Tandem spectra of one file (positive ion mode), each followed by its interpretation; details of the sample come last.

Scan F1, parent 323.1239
323.1243	100	C15H19N2O6+ (precursor)
305.1134	36	C15H17N2O5+ loss of H2O
305.1501	24
287.1029	19	C15H15N2O4+ loss of 2 H2O
291.0981	12	C14H15N2O5+ loss of CH4O
277.1184	11	C14H17N2O4+ loss of CH2O2
273.0874	6	C14H13N2O4+ loss of CH6O2
291.1342	6
306.0983	6	C15H16NO6+ loss of NH3
306.1382	6
261.1236	5	C14H17N2O3+ loss of CH2O3
259.1060	4	C11H17NO6+•
287.1371	4
206.1179	4	C12H16NO2+
87.0441	4	C4H7O2+
124.0759	4	C7H10NO+
173.0959	4	C12H13O+
279.1343	3	C14H19N2O4+ loss of CO2
255.0768	3	C14H11N2O3+ loss of CH8O3
260.0916	3	C14H14NO4+ loss of CH5NO2
111.0440	3	C6H7O2+
263.1026	3	C13H15N2O4+ loss of C2H4O2
Composition C15H19N2O6+; not identified further. (p = 0.99). RT 171 s.

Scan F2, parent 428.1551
393.1196	100	C19H21O9+ loss of H2O + NH3
375.1076	65	C19H19O8+ loss of 2 H2O + NH3
411.1262	60
347.1133	53	C18H19O7+ loss of CH7NO3
143.0705	48	C7H11O3+
375.1457	46
365.1249	41
329.1023	40	C18H17O6+ loss of CH9NO4
111.0442	40	C6H7O2+
99.0442	31	C5H7O2+
329.1393	31
301.1078	30	C17H17O5+
97.0286	29	C5H5O2+
125.0598	29	C7H9O2+
101.0599	28	C5H9O2+
393.1569	27
268.1399	25
357.1338	24
347.1501	23
115.0755	21	C6H11O2+
83.0494	21	C5H7O+
357.0968	20	C19H17O7+ loss of H9NO3
C19H26NO10+; most likely C19H22O10 as [M+NH4]+. No structure assigned. (p = 0.94). RT 185 s.

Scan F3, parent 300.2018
89.0598	100	C4H9O2+
133.0859	61
283.1753	44	C12H27O7+ loss of NH3
177.1122	16
195.1227	4
239.1491	4
87.0442	2
Best structure, with high confidence: Hexaethylene glycol, OCCOCCOCCOCCOCCOCCO (C12H26O7, [M+NH4]+). Class: Organooxygen compounds. (p = 0.95). RT 171 s.
Chance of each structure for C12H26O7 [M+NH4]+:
Hexaethylene glycol, OCCOCCOCCOCCOCCOCCO 95%
something else 5%

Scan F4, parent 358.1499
323.1133	100	C16H19O7+ loss of H2O + NH3
341.1230	76	C16H21O8+ loss of NH3
114.0915	75
305.1024	61	C16H17O6+ loss of 2 H2O + NH3
277.1076	56	C15H17O5+ loss of CH7NO3
295.1183	43	C15H19O6+ loss of CH5NO2
228.1598	39	C12H22NO3+
259.0969	37	C15H15O4+ loss of CH9NO4
103.0391	31	C4H7O3+
231.1017	30	C14H15O3+
305.1389	30
245.1862	30
89.0599	27	C4H9O2+
100.1122	27
323.1494	25
287.0918	22	C16H15O5+ loss of H9NO3
227.1756	21
249.1123	21	C14H17O4+
217.0865	21	C13H13O3+
133.0860	19
189.0911	19	C12H13O2+
87.0442	19	C4H7O2+
Composition C16H24NO8+; not identified further. (p = 1.00). RT 189 s.

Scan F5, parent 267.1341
267.1349	100	C13H19N2O4+ (precursor)
249.1241	57	C13H17N2O3+ loss of H2O
231.1136	25	C13H15N2O2+ loss of 2 H2O
250.1073	9	C13H16NO4+ loss of NH3
221.1297	8
223.1443	7	C12H19N2O2+ loss of CO2
203.1193	6
205.1345	4	C12H17N2O+ loss of CH2O3
249.1596	4
99.0442	3	C5H7O2+
222.1126	3	C12H16NO3+ loss of CH3NO
204.1020	3	C12H14NO2+ loss of CH5NO2
117.0548	3	C5H9O3+
235.1082	2	C12H15N2O3+ loss of CH4O
161.0961	2
232.0968	2
249.0924	2
223.1100	2
105.0699	2
147.0806	2
89.0598	2
133.1011	2
C13H19N2O4+; most likely C13H18N2O4 as [M+H]+. No structure assigned. (p = 0.78). RT 181 s.

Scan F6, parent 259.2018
259.2025	100	C13H27N2O3+ (precursor)
100.1121	90	C6H14N+
114.0914	25	C6H12NO+
209.1650	21	C12H21N2O+ loss of CH6O2
217.1185	14
227.1756	11	C12H23N2O2+ loss of CH4O
111.0441	8	C6H7O2+
117.1387	8	C6H17N2+
210.1490	6	C12H20NO2+ loss of CH7NO
83.0857	4
129.0546	4
241.1553	4
115.0754	3
88.0758	3
83.0493	3
143.0704	2
95.0492	2
97.0649	2
185.0924	2
128.0708	2
99.0442	2
96.0809	2
C13H27N2O3+; most likely C13H26N2O3 as [M+H]+. No structure assigned. Class: Fatty Acyls. (p = 0.97). RT 172 s.
Chance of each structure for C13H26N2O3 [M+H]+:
methyl 6-(6-aminohexylamino)-6-oxohexanoate, COC(=O)CCCCC(=O)NCCCCCCN 45%
7-(6-aminohexylamino)-7-oxoheptanoic acid, NCCCCCCNC(=O)CCCCCC(=O)O 18%
something else 37%

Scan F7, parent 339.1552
339.1565	100	C16H23N2O6+ (precursor)
321.1449	35	C16H21N2O5+ loss of H2O
321.1075	16
322.1309	16
276.1237	10	C15H18NO4+ loss of CH5NO2
303.1324	10
294.1331	9	C15H20NO5+ loss of CH3NO
307.1291	9	C15H19N2O5+ loss of CH4O
293.1494	6	C15H21N2O4+ loss of CH2O2
304.1197	6
293.1117	6
81.0337	6	C5H5O+
152.0708	5	C8H10NO2+
124.0758	5	C7H10NO+
289.1192	5	C15H17N2O4+ loss of CH6O2
321.1844	5
279.1346	4	C14H19N2O4+ loss of C2H4O2
303.0958	4
275.1357	4
177.0574	4	C13H7N+•
232.0970	4	C13H14NO3+
173.0958	4	C12H13O+
Composition C16H23N2O6+; not identified further. (p = 0.94). RT 170 s.
Chance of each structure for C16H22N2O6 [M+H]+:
Pyriferine b, C=C1CCC(OC)C(=O)C1=C(O)C1(C)NC(=O)CCC(N)C(=O)O1 13%
something else 87%

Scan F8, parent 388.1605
353.1239	100	C17H21O8+ loss of H2O + NH3
335.1130	88	C17H19O7+ loss of 2 H2O + NH3
307.1180	66	C16H19O6+ loss of CH7NO3
289.1074	57	C16H17O5+ loss of CH9NO4
353.0864	49
317.1024	44	C17H17O6+ loss of H9NO3
371.1343	41	C17H23O9+ loss of NH3
325.1287	35	C16H21O7+ loss of CH5NO2
307.0816	34	C15H15O7+ loss of C2H11NO2
261.1125	34	C15H17O4+
325.0920	32	C15H17O8+ loss of C2H9NO
335.0761	25
243.1017	25	C15H15O3+
215.1070	24	C14H15O2+
335.1494	24
271.0967	24	C16H15O4+
317.1389	21
247.0966	20	C14H15O4+
275.0918	20	C15H15O5+
245.1171	19	C15H17O3+
217.0859	18
189.0910	18	C12H13O2+
C17H26NO9+; most likely C17H22O9 as [M+NH4]+. No structure assigned. Class: Prenol lipids. (p = 0.97). RT 174 s.

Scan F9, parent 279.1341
279.1358	100	C14H19N2O4+ (precursor)
147.0918	45	C9H11N2+
261.1240	35	C14H17N2O3+ loss of H2O
219.0653	12	C12H11O4+ loss of C2H8N2
111.0442	11	C6H7O2+
95.0492	7	C6H7O+
233.1305	7
221.0448	6
261.1604	5
243.1149	5
262.1080	5	C14H16NO4+ loss of NH3
191.0700	5	C11H11O3+ loss of C3H8N2O
137.0962	4	C9H13O+
235.1443	4	C13H19N2O2+ loss of CO2
234.1123	4	C13H16NO3+ loss of CH3NO
247.1084	4	C13H15N2O3+ loss of CH4O
139.0756	4	C8H11O2+
261.0732	3
229.0977	3	C13H13N2O2+ loss of CH6O2
216.1026	3	C13H14NO2+ loss of CH5NO2
219.1167	3
97.0649	3	C6H9O+
C14H19N2O4+; most likely C14H18N2O4 as [M+H]+. No structure assigned. (p = 0.79). RT 183 s.
Chance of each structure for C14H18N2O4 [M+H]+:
alpha-ribazole, Cc1cc2ncn(C3OC(CO)C(O)C3O)c2cc1C 40%
something else 60%

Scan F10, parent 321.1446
321.1460	100	C16H21N2O5+ (precursor)
303.1344	22	C16H19N2O4+ loss of H2O
289.1189	8	C15H17N2O4+ loss of CH4O
275.1387	5	C15H19N2O3+ loss of CH2O2
259.1450	5	C15H19N2O2+ loss of CH2O3
303.0966	5
303.1718	4
261.1234	4	C14H17N2O3+ loss of C2H4O2
99.0442	4	C5H7O2+
83.0494	3	C5H7O+
95.0493	3	C6H7O+
304.1207	3
285.1221	3
277.1560	3
258.1121	3	C15H16NO3+ loss of CH5NO2
111.0441	3	C6H7O2+
85.0286	2	C4H5O2+
85.0651	2	C5H9O+
286.1052	2
110.0604	2	C6H8NO+
271.1081	2	C15H15N2O3+ loss of CH6O2
275.1009	2
Composition C16H21N2O5+; not identified further. (p = 0.97). RT 184 s.

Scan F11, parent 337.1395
337.1401	100	C16H21N2O6+ (precursor)
319.1291	35	C16H19N2O5+ loss of H2O
172.0606	19	C7H10NO4+
320.1004	14
319.1660	11
291.1335	11	C15H19N2O4+ loss of CH2O2
305.1136	10	C15H17N2O5+ loss of CH4O
301.1170	9
102.0551	9	C4H8NO2+
277.1183	8	C14H17N2O4+ loss of C2H4O2
273.1200	7
275.1390	6	C15H19N2O3+ loss of CH2O3
180.1023	5	C10H14NO2+
168.0657	5	C8H10NO3+
85.0650	4	C5H9O+
274.1068	4	C15H16NO4+ loss of CH5NO2
214.0701	4
293.1506	4	C15H21N2O4+ loss of CO2
302.1030	4	C16H16NO5+ loss of H2O + NH3
109.0650	4	C7H9O+
83.0493	4	C5H7O+
111.0441	4	C6H7O2+
Ion formula probably C16H21N2O6+. (p = 0.75). RT 175 s.

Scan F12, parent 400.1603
365.1242	100	C18H21O8+ loss of H2O + NH3
347.1131	73	C18H19O7+ loss of 2 H2O + NH3
319.1183	57	C17H19O6+ loss of CH7NO3
383.1357	50
301.1075	40	C17H17O5+ loss of CH9NO4
337.1297	37	C17H21O7+ loss of CH5NO2
87.0442	36	C4H7O2+
99.0442	36	C5H7O2+
101.0598	35	C5H9O2+
273.1124	31	C16H17O4+
365.0859	30
329.1021	26	C18H17O6+ loss of H9NO3
111.0441	26	C6H7O2+
97.0285	24	C5H5O2+
347.1500	23
319.0815	23	C16H15O7+ loss of C2H11NO2
85.0286	22	C4H5O2+
337.0919	21	C16H17O8+ loss of C2H9NO
259.0969	20	C15H15O4+
383.0963	19
231.1014	18	C14H15O3+
291.1232	17	C16H19O5+
Composition C18H26NO9+; not identified further. (p = 1.00). RT 178 s.

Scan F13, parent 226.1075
226.1075	100	C11H16NO4+ (precursor)
208.0969	82	C11H14NO3+ loss of H2O
137.0598	74	C8H9O2+ loss of C3H7NO2
209.0810	12	C11H13O4+ loss of NH3
208.1332	9
180.1015	9	C10H14NO2+ loss of CH2O2
84.0809	8	C5H10N+
166.0859	5	C9H12NO2+ loss of C2H4O2
81.0701	4	C6H9+
194.0449	4
165.0548	4	C9H9O3+ loss of C2H7NO
138.0912	4	C8H12NO+ loss of C3H4O3
109.0648	4	C7H9O+
124.0760	3
208.1675	3
190.0856	3
162.0905	3
190.1221	2
98.0600	2
166.1225	2
152.1068	2
208.0624	2
C11H16NO4+; most likely C11H15NO4 as [M+H]+. No structure assigned. (p = 0.90). RT 190 s.

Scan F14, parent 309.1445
309.1455	100	C15H21N2O5+ (precursor)
291.1342	32	C15H19N2O4+ loss of H2O
291.0981	12
292.1190	11	C15H18NO5+ loss of NH3
273.1233	8	C15H17N2O3+ loss of 2 H2O
265.1553	7	C14H21N2O3+ loss of CO2
247.1445	7	C14H19N2O2+ loss of CH2O3
263.1392	7	C14H19N2O3+ loss of CH2O2
246.1126	6	C14H16NO3+ loss of CH5NO2
274.1076	5	C15H16NO4+ loss of H2O + NH3
292.0824	5
277.1191	4	C14H17N2O4+ loss of CH4O
245.1280	4	C14H17N2O2+ loss of CH2O2 + H2O
291.1707	4
133.1013	4
249.1252	4
264.1235	4	C14H18NO4+ loss of CH3NO
124.0758	4	C7H10NO+
202.1226	4	C13H16NO+
248.1283	3	C14H18NO3+ loss of CH3NO2
204.1019	3	C12H14NO2+
123.0797	3	C8H11O+
Composition C15H21N2O5+; not identified further. (p = 0.99). RT 176 s.

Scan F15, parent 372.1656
337.1292	100	C17H21O7+ loss of H2O + NH3
319.1182	80	C17H19O6+ loss of 2 H2O + NH3
337.0922	64
291.1233	54	C16H19O5+ loss of CH7NO3
273.1125	53	C16H17O4+ loss of CH9NO4
355.1405	53
355.1031	48
309.0976	44	C15H17O7+ loss of C2H9NO
291.0869	40	C15H15O6+ loss of C2H11NO2
301.1075	34	C17H17O5+ loss of H9NO3
319.0816	31
172.0971	30	C8H14NO3+
245.1178	28	C15H17O3+
309.1342	28	C16H21O6+ loss of CH5NO2
354.1194	24
203.1067	23	C13H15O2+
231.1008	23
189.0906	22	C12H13O2+
227.1070	22	C15H15O2+
229.1223	20	C15H17O2+
263.0920	20	C14H15O5+
273.0765	20	C15H13O5+ loss of C2H13NO3
Composition C17H26NO8+; not identified further. (p = 1.00). RT 180 s.

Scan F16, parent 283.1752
89.0599	100	C4H9O2+
133.0861	45
283.1711	20
177.1125	8	C8H17O4+
239.1498	2	C10H23O6+ loss of C2H4O
87.0442	2	C4H7O2+
265.1188	2
C12H26O7, seen as [M+H]+. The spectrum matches Hexaethylene glycol, OCCOCCOCCOCCOCCOCCO (MSI level 2). Compound class: Organic oxygen compounds / Organooxygen compounds. RT 167 s.

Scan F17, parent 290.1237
138.0551	100	C7H8NO2+
144.0656	21	C6H10NO3+
126.0551	18	C6H8NO2+
168.0657	16	C8H10NO3+
186.0763	12	C8H12NO4+
98.0602	7	C5H8NO+
255.0867	7	C12H15O6+ loss of H2O + NH3
96.0444	6	C5H6NO+
272.1653	6
127.0391	5	C6H7O3+
209.0811	5	C11H13O4+ loss of CH7NO3
237.1123	5
255.1229	5
227.0916	5	C11H15O5+ loss of CH5NO2
272.1298	4
237.0763	4	C12H13O5+ loss of 2 H2O + NH3
84.0445	4	C4H6NO+
109.0284	4	C6H5O2+
273.0966	4	C12H17O7+ loss of NH3
99.0442	3
219.1013	3
273.1293	3
Composition C12H20NO7+; not identified further. Class: Organooxygen compounds. (p = 1.00). RT 162 s.

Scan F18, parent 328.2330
89.0599	100	C4H9O2+
283.1756	92	C12H27O7+ loss of C2H7N
133.0861	77
310.1333	34
311.1166	34
293.1035	34
103.0391	32	C4H7O3+
177.1124	25	C8H17O4+
275.0921	19
247.0968	18
83.0494	18	C5H7O+
268.1274	17
310.0927	16
151.0967	16	C6H15O4+
292.1208	15
265.1081	15
293.1393	15
275.1280	14
85.0286	12	C4H5O2+
264.1249	11
268.1562	11
87.0443	10	C4H7O2+
C14H34NO7+; most likely C14H30O7 as [M+NH4]+. No structure assigned. Class: Organooxygen compounds. (p = 0.94). RT 174 s.

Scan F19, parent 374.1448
339.1081	100	C16H19O8+ loss of H2O + NH3
321.0971	75	C16H17O7+ loss of 2 H2O + NH3
293.1024	67	C15H17O6+ loss of CH7NO3
357.1186	51	C16H21O9+ loss of NH3
311.1130	49	C15H19O7+ loss of CH5NO2
275.0917	48	C15H15O5+ loss of CH9NO4
321.1339	42
247.0966	32	C14H15O4+
339.1446	31
303.1231	29
303.0864	27	C16H15O6+ loss of H9NO3
89.0599	27	C4H9O2+
275.1278	23
265.1073	22	C14H17O5+
229.0864	20	C14H13O3+
133.0861	19
203.1067	19	C13H15O2+
233.0811	19	C13H13O4+
231.1017	18	C14H15O3+
293.1382	18
257.0812	18	C15H13O4+
219.1015	18	C13H15O3+
C16H24NO9+; most likely C16H20O9 as [M+NH4]+. No structure assigned. (p = 0.99). RT 172 s.

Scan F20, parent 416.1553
381.1182	100	C18H21O9+ loss of H2O + NH3
363.1077	75	C18H19O8+ loss of 2 H2O + NH3
335.1131	73	C17H19O7+ loss of CH7NO3
317.1024	54	C17H17O6+ loss of CH9NO4
317.1389	51
399.1280	50	C18H23O10+ loss of NH3
141.0548	49	C7H9O3+
353.1241	45	C17H21O8+ loss of CH5NO2
381.1568	45
159.0654	43	C7H11O4+
363.1454	42
97.0285	37	C5H5O2+
111.0441	37	C6H7O2+
127.0392	35	C6H7O3+
289.1075	34	C16H17O5+
99.0442	34	C5H7O2+
345.0969	33	C18H17O7+ loss of H9NO3
345.1343	33
271.0970	31	C16H15O4+
191.0914	30	C8H15O5+
113.0598	30	C6H9O2+
299.0918	29	C17H15O5+
C18H26NO10+; most likely C18H22O10 as [M+NH4]+. No structure assigned. (p = 0.98). RT 172 s.

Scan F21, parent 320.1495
320.1504	100	C17H22NO5+ (precursor)
230.1543	50	C15H20NO+ loss of C2H2O4
258.1491	21	C16H20NO2+ loss of CH2O3
276.1600	9	C16H22NO3+ loss of CO2
285.0970	6
202.1229	6	C13H16NO+
302.1416	6
239.0916	5	C12H15O5+ loss of C5H7N
267.0867	4
240.1385	4	C16H18NO+ loss of CH4O4
246.1490	4	C15H20NO2+ loss of C2H2O3
267.1227	4	C14H19O5+ loss of C3H3N
206.0500	4
257.1024	4
202.1590	3	C14H20N+
302.1765	3
113.0599	3	C6H9O2+
221.0812	3	C12H13O4+ loss of C5H9NO
303.1058	3
285.1324	3
303.1378	3
193.0857	3	C11H13O3+
Ion formula probably C17H22NO5+. (p = 0.80). RT 177 s.

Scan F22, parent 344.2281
89.0598	100	C4H9O2+
133.0860	70
327.2013	32	C14H31O8+ loss of NH3
177.1124	16	C8H17O4+
309.0969	9
327.1079	7
309.1333	6
291.1227	5
263.0916	5
281.1021	5
291.0864	4
308.1134	4
87.0442	4
239.1493	3
245.1174	3
326.1235	3
101.0598	3
263.1276	3
273.1122	3
327.1446	3
283.1751	3
235.0976	3
[M+NH4]+ of C14H30O8: heptaethylene glycol, OCCOCCOCCOCCOCCOCCOCCO, or an isomer much like it. (p = 0.90). RT 182 s.
Chance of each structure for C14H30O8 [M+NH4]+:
heptaethylene glycol, OCCOCCOCCOCCOCCOCCOCCO 15%
something else 85%

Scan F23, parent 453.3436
227.1757	100	C12H23N2O2+
100.1121	38	C6H14N+
209.1650	21	C12H21N2O+
Composition C24H45N4O4+; not identified further. (p = 0.91). RT 171 s.

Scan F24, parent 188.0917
128.0706	100	C6H10NO2+ loss of C2H4O2
146.0812	83	C6H12NO3+ loss of C2H2O
114.0550	45	C5H8NO2+ loss of C3H6O2
156.0654	38	C7H10NO3+ loss of CH4O
86.0601	19	C4H8NO+
96.0444	14	C5H6NO+ loss of C3H8O3
188.0917	9	C8H14NO4+ (precursor)
82.0289	5	C4H4NO+
129.0545	3
142.0498	3
98.0601	3
C8H14NO4+; most likely C8H13NO4 as [M+H]+. No structure assigned. (p = 0.89). RT 171 s.
Chance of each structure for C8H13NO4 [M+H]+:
methyl (2S,4R)-1-acetyl-4-hydroxypyrrolidine-2-carboxylate, COC(=O)C1CC(O)CN1C(C)=O 9%
methyl (Z)-2-acetamido-4-methoxybut-2-enoate, COCC=C(NC(C)=O)C(=O)OC 6%
something else 85%

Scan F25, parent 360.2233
87.0442	100	C4H7O2+
131.0705	26	C6H11O3+
360.2188	21
325.1288	16
307.1181	14
325.0923	12
219.1231	11
89.0599	10	C4H9O2+
279.1231	9
279.0870	9
297.0976	9
261.1127	9
113.0598	9	C6H9O2+
343.1389	7
307.0818	7
289.1076	7
175.0967	6	C8H15O4+
343.1027	5
95.0493	5	C6H7O+
219.1019	5
233.1174	5
251.0916	4
Composition C14H34NO9+; not identified further. This ion alone may not settle the call. (p = 0.91). RT 183 s.

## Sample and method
Source given for the study: environmental samples
Mass spectrometer: Q Exactive
Study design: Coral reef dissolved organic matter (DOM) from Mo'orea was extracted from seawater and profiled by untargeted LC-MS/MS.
Setting: coral reef, Mo'orea
Method: Q Exactive LC-MS/MS, PPL extract
Material: seawater DOM (PPL extract)
Dataset: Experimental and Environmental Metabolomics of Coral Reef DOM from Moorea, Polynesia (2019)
